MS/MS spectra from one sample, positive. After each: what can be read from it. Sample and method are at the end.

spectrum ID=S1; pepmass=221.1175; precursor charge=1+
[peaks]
221.119   999 = C13H17O3+ precursor; 175.112   836 = C12H15O+ loss of CH2O2; 161.097   758 = C11H13O+ loss of C2H4O2;
203.107   662 = C13H15O2+ loss of H2O; 119.086   553 = C9H11+ loss of C4H6O3; 133.101   514 = C10H13+ loss of C3H4O3;
203.070   476; 147.117   396 = C11H15+ loss of C2H2O3; 147.081   374 = C10H11O+ loss of C3H6O2;
90.977   337
The ion is C13H17O3+. RT 849 s.

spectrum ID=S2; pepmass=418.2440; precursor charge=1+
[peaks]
201.112   999 = C10H17O4+; 129.055   513 = C6H9O3+; 111.044   360 = C6H7O2+;
147.065   359 = C6H11O4+; 401.218   326 = C20H33O8+ loss of NH3; 183.102   274 = C10H15O3+;
101.060   185 = C5H9O2+; 329.158   114; 83.050   43 = C5H7O+;
255.159   41 = C14H23O4+ loss of C6H13NO4
Formula C20H32O8, ion [M+NH4]+. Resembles (AA-BD)2 cylic (O=C1CCCCC(=O)OCCCCOC(=O)CCCCC(=O)OCCCCO1) but not peak for peak; possibly an isomer. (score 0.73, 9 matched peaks). RT 849 s.

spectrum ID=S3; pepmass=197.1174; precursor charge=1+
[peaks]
179.107   999 = C11H15O2+ loss of H2O; 197.117   884 = C11H17O3+ precursor; 135.117   395 = C10H15+ loss of CH2O3;
133.101   375 = C10H13+ loss of CH2O2 + H2O; 107.086   353 = C8H11+ loss of C3H6O3; 161.096   301 = C11H13O+ loss of 2 H2O;
137.096   188 = C9H13O+ loss of C2H4O2; 151.112   156 = C10H15O+ loss of CH2O2; 109.101   149 = C8H13+ loss of C3H4O3;
137.060   144 = C8H9O2+ loss of C3H8O
[M+H]+, C11H16O3, CC1(C)CC(O)CC2(C)OC(=O)C=C12, Loliolide [level 2]. RT 850 s.

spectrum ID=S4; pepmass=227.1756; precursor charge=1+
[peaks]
100.112   999 = C6H14N+ loss of C6H9NO2; 227.176   909 = C12H23N2O2+ precursor; 209.166   359 = C12H21N2O+ loss of H2O;
121.101   152 = C9H13+ loss of C3H10N2O2; 107.086   108 = C8H11+ loss of C4H12N2O2; 209.117   105;
149.096   101 = C10H13O+ loss of C2H10N2O; 93.070   94 = C7H9+ loss of C5H14N2O2; 181.122   88 = C11H17O2+ loss of CH6N2;
123.080   85 = C8H11O+ loss of C4H12N2O
The ion is C12H23N2O2+. RT 850 s.

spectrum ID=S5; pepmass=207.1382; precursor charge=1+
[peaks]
101.060   999 = C5H9O2+ loss of C8H10; 207.137   977 = C13H19O2+ precursor; 161.096   857 = C11H13O+ loss of C2H6O;
189.055   717; 119.086   713 = C9H11+ loss of C4H8O2; 189.091   699;
133.101   632 = C10H13+ loss of C3H6O2; 147.117   593 = C11H15+ loss of C2H4O2; 105.070   569 = C8H9+ loss of C5H10O2;
147.081   500 = C10H11O+ loss of C3H8O
The ion is C13H19O2+. RT 853 s.

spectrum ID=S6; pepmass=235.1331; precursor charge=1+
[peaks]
235.130   999; 217.122   763 = C14H17O2+ loss of H2O; 175.112   664 = C12H15O+ loss of C2H4O2;
101.060   611 = C5H9O2+ loss of C9H10O; 189.091   599 = C12H13O2+ loss of C2H6O; 189.127   562 = C13H17O+ loss of CH2O2;
217.085   551; 161.097   521 = C11H13O+ loss of C3H6O2; 179.107   502 = C11H15O2+ loss of C3H4O;
119.086   499 = C9H11+ loss of C5H8O3
The ion is C14H19O3+. RT 853 s.

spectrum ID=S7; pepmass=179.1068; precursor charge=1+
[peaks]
179.106   999 = C11H15O2+ precursor; 161.096   856 = C11H13O+ loss of H2O; 133.101   740 = C10H13+ loss of CH2O2;
119.086   623 = C9H11+ loss of C2H4O2; 133.065   535 = C9H9O+ loss of C2H6O; 105.070   418 = C8H9+ loss of C3H6O2;
161.060   405; 107.086   274 = C8H11+ loss of C3H4O2; 121.065   253 = C8H9O+ loss of C3H6O;
91.054   242 = C7H7+ loss of C4H8O2
The ion is C11H15O2+. RT 854 s.

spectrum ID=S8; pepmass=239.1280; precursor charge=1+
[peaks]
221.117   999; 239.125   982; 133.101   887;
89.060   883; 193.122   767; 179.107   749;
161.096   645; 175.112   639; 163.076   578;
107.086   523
No confident match or formula. RT 855 s.

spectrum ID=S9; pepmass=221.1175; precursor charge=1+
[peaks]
221.118   999 = C13H17O3+ precursor; 175.112   932 = C12H15O+ loss of CH2O2; 161.096   889 = C11H13O+ loss of C2H4O2;
133.101   707 = C10H13+ loss of C3H4O3; 203.106   668 = C13H15O2+ loss of H2O; 203.070   618;
119.086   534 = C9H11+ loss of C4H6O3; 105.070   521 = C8H9+ loss of C5H8O3; 147.117   461 = C11H15+ loss of C2H2O3;
147.081   356 = C10H11O+ loss of C3H6O2
The ion is C13H17O3+. RT 855 s.

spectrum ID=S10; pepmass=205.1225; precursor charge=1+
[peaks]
205.122   999 = C13H17O2+ precursor; 159.117   505 = C12H15+ loss of CH2O2; 145.101   335;
187.112   294 = C13H15O+ loss of H2O; 87.044   240 = C4H7O2+ loss of C9H10; 131.086   219 = C10H11+ loss of C3H6O2;
159.081   215 = C11H11O+ loss of C2H6O; 163.112   191 = C11H15O+ loss of C2H2O; 177.127   173 = C12H17O+ loss of CO;
187.075   168
The ion is C13H17O2+. RT 856 s.

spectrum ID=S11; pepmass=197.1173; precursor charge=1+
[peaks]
179.107   999 = C11H15O2+ loss of H2O; 197.117   903 = C11H17O3+ precursor; 135.117   414 = C10H15+ loss of CH2O3;
133.101   396 = C10H13+ loss of CH2O2 + H2O; 107.086   349 = C8H11+ loss of C3H6O3; 161.096   325 = C11H13O+ loss of 2 H2O;
137.096   182 = C9H13O+ loss of C2H4O2; 151.112   170 = C10H15O+ loss of CH2O2; 109.101   142 = C8H13+ loss of C3H4O3;
137.060   136 = C8H9O2+ loss of C3H8O
[M+H]+, C11H16O3, CC1(C)CC(O)CC2(C)OC(=O)C=C12, Loliolide [level 2]. RT 856 s.

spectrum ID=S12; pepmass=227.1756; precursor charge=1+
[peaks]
100.112   999 = C6H14N+ loss of C6H9NO2; 227.176   989 = C12H23N2O2+ precursor; 209.166   393 = C12H21N2O+ loss of H2O;
121.101   161 = C9H13+ loss of C3H10N2O2; 107.086   116 = C8H11+ loss of C4H12N2O2; 209.117   97;
167.070   90; 96.081   89 = C6H10N+ loss of C6H13NO2; 181.122   88 = C11H17O2+ loss of CH6N2;
149.096   86 = C10H13O+ loss of C2H10N2O
The ion is C12H23N2O2+. RT 856 s.

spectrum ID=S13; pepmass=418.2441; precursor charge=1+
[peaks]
201.112   999 = C10H17O4+; 129.055   524 = C6H9O3+; 111.044   395 = C6H7O2+;
147.065   358 = C6H11O4+; 401.217   336 = C20H33O8+ loss of NH3; 183.102   260 = C10H15O3+;
101.060   171 = C5H9O2+; 329.160   133; 255.159   49 = C14H23O4+ loss of C6H13NO4;
83.049   41 = C5H7O+
Formula C20H32O8, ion [M+NH4]+. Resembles (AA-BD)2 cylic (O=C1CCCCC(=O)OCCCCOC(=O)CCCCC(=O)OCCCCO1) but not peak for peak; possibly an isomer. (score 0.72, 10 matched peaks). RT 857 s.

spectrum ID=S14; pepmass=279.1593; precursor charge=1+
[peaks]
149.024   999 = C8H5O3+ loss of C8H18O; 261.149   442 = C16H21O3+ loss of H2O; 279.162   356 = C16H23O4+ precursor;
80.948   315; 233.154   296 = C15H21O2+ loss of CH2O2; 173.097   291 = C12H13O+ loss of C4H10O3;
187.112   287 = C13H15O+ loss of C3H8O3; 261.111   281; 215.143   278 = C15H19O+ loss of CH2O2 + H2O;
233.116   268
C16H23O4+; most likely C16H22O4 as [M+H]+. No structure assigned. RT 858 s.
Candidates for C16H22O4 [M+H]+, with the chance of each: 0.16 Dibutyl phthalate, CCCCOC(=O)c1ccccc1C(=O)OCCCC; 0.84 none of these

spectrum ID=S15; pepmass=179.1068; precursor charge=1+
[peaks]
179.106   999 = C11H15O2+ precursor; 161.096   827 = C11H13O+ loss of H2O; 133.101   652 = C10H13+ loss of CH2O2;
119.086   554 = C9H11+ loss of C2H4O2; 133.065   498 = C9H9O+ loss of C2H6O; 161.060   391;
105.070   390 = C8H9+ loss of C3H6O2; 107.086   235 = C8H11+ loss of C3H4O2; 121.065   227 = C8H9O+ loss of C3H6O;
91.054   225 = C7H7+ loss of C4H8O2
The ion is C11H15O2+. RT 860 s.

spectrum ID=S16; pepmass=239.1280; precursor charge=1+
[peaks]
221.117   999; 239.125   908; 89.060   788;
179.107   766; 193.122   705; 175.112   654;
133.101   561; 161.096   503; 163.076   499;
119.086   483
No confident match or formula. RT 861 s.

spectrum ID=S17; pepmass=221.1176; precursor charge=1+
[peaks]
221.118   999 = C13H17O3+ precursor; 175.112   941 = C12H15O+ loss of CH2O2; 203.106   812 = C13H15O2+ loss of H2O;
161.096   764 = C11H13O+ loss of C2H4O2; 203.070   659; 133.101   579 = C10H13+ loss of C3H4O3;
119.086   490 = C9H11+ loss of C4H6O3; 105.070   461 = C8H9+ loss of C5H8O3; 147.117   432 = C11H15+ loss of C2H2O3;
90.977   423
The ion is C13H17O3+. RT 862 s.

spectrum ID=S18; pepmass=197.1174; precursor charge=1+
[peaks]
179.107   999 = C11H15O2+ loss of H2O; 197.117   906 = C11H17O3+ precursor; 135.117   445 = C10H15+ loss of CH2O3;
133.101   400 = C10H13+ loss of CH2O2 + H2O; 107.086   357 = C8H11+ loss of C3H6O3; 161.096   323 = C11H13O+ loss of 2 H2O;
137.096   193 = C9H13O+ loss of C2H4O2; 109.101   164 = C8H13+ loss of C3H4O3; 93.070   152 = C7H9+ loss of C4H8O3;
151.112   142 = C10H15O+ loss of CH2O2
C11H16O3, seen as [M+H]+. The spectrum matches Loliolide, CC1(C)CC(O)CC2(C)OC(=O)C=C12 (MSI level 2). RT 862 s.

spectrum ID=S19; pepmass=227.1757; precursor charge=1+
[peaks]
100.112   999 = C6H14N+ loss of C6H9NO2; 227.176   944 = C12H23N2O2+ precursor; 209.166   411 = C12H21N2O+ loss of H2O;
121.101   126 = C9H13+ loss of C3H10N2O2; 107.086   110 = C8H11+ loss of C4H12N2O2; 209.117   96;
181.123   90 = C11H17O2+ loss of CH6N2; 123.081   85 = C8H11O+ loss of C4H12N2O; 96.081   83 = C6H10N+ loss of C6H13NO2;
149.096   77 = C10H13O+ loss of C2H10N2O
The ion is C12H23N2O2+. RT 863 s.

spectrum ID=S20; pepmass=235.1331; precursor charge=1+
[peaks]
235.133   999 = C14H19O3+ precursor; 217.122   918 = C14H17O2+ loss of H2O; 175.112   764 = C12H15O+ loss of C2H4O2;
189.127   727 = C13H17O+ loss of CH2O2; 119.086   657 = C9H11+ loss of C5H8O3; 189.091   644 = C12H13O2+ loss of C2H6O;
101.060   591 = C5H9O2+ loss of C9H10O; 133.101   563 = C10H13+ loss of C4H6O3; 147.117   532 = C11H15+ loss of C3H4O3;
217.087   530
C14H19O3+; most likely C14H18O3 as [M+H]+. No structure assigned. RT 863 s.

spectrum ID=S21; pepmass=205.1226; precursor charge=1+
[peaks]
205.122   999 = C13H17O2+ precursor; 159.117   527 = C12H15+ loss of CH2O2; 145.101   346;
187.112   342 = C13H15O+ loss of H2O; 131.086   277 = C10H11+ loss of C3H6O2; 163.941   207;
159.081   204 = C11H11O+ loss of C2H6O; 163.112   181 = C11H15O+ loss of C2H2O; 187.075   179;
87.044   170 = C4H7O2+ loss of C9H10
The ion is C13H17O2+. RT 864 s.

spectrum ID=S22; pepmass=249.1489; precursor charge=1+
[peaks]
249.148   999 = C15H21O3+ precursor; 231.137   738 = C15H19O2+ loss of H2O; 203.107   569 = C13H15O2+ loss of C2H6O;
203.144   517 = C14H19O+ loss of CH2O2; 189.128   465 = C13H17O+ loss of C2H4O2; 119.086   463 = C9H11+ loss of C6H10O3;
161.096   406 = C11H13O+ loss of C4H8O2; 189.091   398 = C12H13O2+ loss of C3H8O; 133.101   395 = C10H13+ loss of C5H8O3;
175.112   385 = C12H15O+ loss of C3H6O2
C15H21O3+; most likely C15H20O3 as [M+H]+. No structure assigned. Likely class: Prenol lipids. RT 864 s.

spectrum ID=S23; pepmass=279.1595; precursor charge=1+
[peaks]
149.023   999 = C8H5O3+ loss of C8H18O; 261.150   473 = C16H21O3+ loss of H2O; 279.162   408 = C16H23O4+ precursor;
80.948   397; 233.154   361 = C15H21O2+ loss of CH2O2; 173.097   350 = C12H13O+ loss of C4H10O3;
261.111   323; 145.101   304; 187.113   297 = C13H15O+ loss of C3H8O3;
219.101   293 = C13H15O3+ loss of C3H8O
C16H23O4+; most likely C16H22O4 as [M+H]+. No structure assigned. RT 865 s.
Candidates for C16H22O4 [M+H]+, with the chance of each: 0.06 2,2,3,3-tetrakis(prop-2-enyl)butanedioic acid, C=CCC(CC=C)(C(=O)O)C(CC=C)(CC=C)C(=O)O; 0.05 Dibutyl phthalate, CCCCOC(=O)c1ccccc1C(=O)OCCCC; 0.89 none of these

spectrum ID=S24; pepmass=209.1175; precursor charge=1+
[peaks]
149.096   999 = C10H13O+ loss of C2H4O2; 163.112   910 = C11H15O+ loss of CH2O2; 209.118   843 = C12H17O3+ precursor;
191.106   828 = C12H15O2+ loss of H2O; 107.086   799 = C8H11+ loss of C4H6O3; 121.101   769 = C9H13+ loss of C3H4O3;
145.101   684; 135.081   655 = C9H11O+ loss of C3H6O2; 93.070   595 = C7H9+ loss of C5H8O3;
191.143   524
Level 3: related to the [M+H]+ ion of 8-[3-oxo-2-[(E)-pent-2-enyl]cyclopenten-1-yl]octanoic acid, CCC=CCC1=C(CCCCCCCC(=O)O)CCC1=O, with -C6H12 (-84.0939 Da). So [M+H]+ of C12H16O3. The scaffold is a hypothesis. RT 865 s.

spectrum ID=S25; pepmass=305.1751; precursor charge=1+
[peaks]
129.018   999 = C5H5O4+ loss of C13H20; 305.176   669 = C18H25O4+ precursor; 287.165   467 = C18H23O3+ loss of H2O;
227.144   282 = C16H19O+ loss of C2H6O3; 185.081   259 = C9H13O4+ loss of C9H12; 259.132   252;
287.129   239; 199.111   234 = C14H15O+ loss of C4H10O3; 157.101   225 = C12H13+ loss of C6H12O4;
145.102   218
The ion is C18H25O4+. RT 866 s.

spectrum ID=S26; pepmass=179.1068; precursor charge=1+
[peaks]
179.106   999 = C11H15O2+ precursor; 133.101   732 = C10H13+ loss of CH2O2; 161.096   666 = C11H13O+ loss of H2O;
119.086   525 = C9H11+ loss of C2H4O2; 133.065   411 = C9H9O+ loss of C2H6O; 105.070   384 = C8H9+ loss of C3H6O2;
161.060   358; 107.086   264 = C8H11+ loss of C3H4O2; 137.096   220 = C9H13O+ loss of C2H2O;
91.054   204 = C7H7+ loss of C4H8O2
The ion is C11H15O2+. RT 866 s.

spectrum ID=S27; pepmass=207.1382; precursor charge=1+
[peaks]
207.139   999 = C13H19O2+ precursor; 101.060   953 = C5H9O2+ loss of C8H10; 161.096   733 = C11H13O+ loss of C2H6O;
189.055   728; 119.086   645 = C9H11+ loss of C4H8O2; 133.101   593 = C10H13+ loss of C3H6O2;
189.091   534; 147.117   516 = C11H15+ loss of C2H4O2; 105.070   508 = C8H9+ loss of C5H10O2;
147.081   500 = C10H11O+ loss of C3H8O
The ion is C13H19O2+. RT 867 s.

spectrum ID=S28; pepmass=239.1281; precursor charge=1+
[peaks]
221.117   999 = C13H17O3+ loss of H2O; 89.060   827; 193.122   744 = C12H17O2+ loss of CH2O2;
239.128   736 = C13H19O4+ precursor; 179.107   700 = C11H15O2+ loss of C2H4O2; 133.101   631 = C10H13+ loss of C3H6O4;
175.112   615 = C12H15O+ loss of CH2O2 + H2O; 161.096   559 = C11H13O+ loss of C2H6O3; 163.076   528 = C10H11O2+ loss of C3H8O2;
119.086   514 = C9H11+ loss of C4H8O4
Level 3: related to the [M+H-H2O]+ ion of artemisinin, CC1CCC2C(C)C(=O)OC3OC4(C)CCC1C32OO4, with -C2H2 (-26.0157 Da). That gives C13H19O4+. The formula is firmer than the structure. RT 867 s.

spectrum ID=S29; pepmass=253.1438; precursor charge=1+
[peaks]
235.133   999 = C14H19O3+ loss of H2O; 253.144   684 = C14H21O4+ precursor; 189.128   671 = C13H17O+ loss of CH2O2 + H2O;
207.138   603 = C13H19O2+ loss of CH2O2; 175.112   558 = C12H15O+ loss of C2H6O3; 121.101   509 = C9H13+ loss of C5H8O4;
107.086   496 = C8H11+ loss of C6H10O4; 119.086   490 = C9H11+ loss of C5H10O4; 147.117   483 = C11H15+ loss of C3H6O4;
193.122   481 = C12H17O2+ loss of C2H4O2
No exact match. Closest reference: artemisinin, CC1CCC2C(C)C(=O)OC3OC4(C)CCC1C32OO4 ([M+H-H2O]+ 265.1434), shifted by -12.0000 (-C). Ion formula C14H21O4+. The formula is firmer than the structure. RT 868 s.

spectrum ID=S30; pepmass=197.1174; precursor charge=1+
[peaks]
179.107   999 = C11H15O2+ loss of H2O; 197.117   865 = C11H17O3+ precursor; 135.117   417 = C10H15+ loss of CH2O3;
133.101   366 = C10H13+ loss of CH2O2 + H2O; 107.086   361 = C8H11+ loss of C3H6O3; 161.096   307 = C11H13O+ loss of 2 H2O;
137.096   185 = C9H13O+ loss of C2H4O2; 151.112   163 = C10H15O+ loss of CH2O2; 93.070   135 = C7H9+ loss of C4H8O3;
109.101   134 = C8H13+ loss of C3H4O3
[M+H]+, C11H16O3, CC1(C)CC(O)CC2(C)OC(=O)C=C12, Loliolide [level 2]. RT 868 s.

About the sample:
Source given for the study: environmental samples
Instrument: Q Exactive
Study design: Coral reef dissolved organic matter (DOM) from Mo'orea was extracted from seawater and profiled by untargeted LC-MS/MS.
Method: Q Exactive LC-MS/MS, PPL extract
Setting: coral reef, Mo'orea
Material: seawater DOM (PPL extract)
Study: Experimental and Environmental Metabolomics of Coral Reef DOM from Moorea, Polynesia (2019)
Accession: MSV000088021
